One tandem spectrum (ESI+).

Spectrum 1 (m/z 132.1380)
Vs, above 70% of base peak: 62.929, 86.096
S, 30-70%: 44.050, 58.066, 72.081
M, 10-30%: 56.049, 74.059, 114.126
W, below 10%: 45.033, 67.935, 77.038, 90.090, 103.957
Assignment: Assigned ions: 86.096 C5H12N+, 74.059 C3H8NO+, 72.081 C4H10N+, 58.066 C3H8N+, 56.049 C3H6N+, 44.050 C2H6N+. The ion is C7H18NO+. Likely class: Organonitrogen compounds. It comes off at 58.6 min.

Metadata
Sample origin: Homo sapiens
Mass spectrometer: 6545 Q-TOF LC/MS
Dose: 2 uL injection
Study: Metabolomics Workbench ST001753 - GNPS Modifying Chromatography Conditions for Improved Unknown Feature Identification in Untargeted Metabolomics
Keywords: GNPS
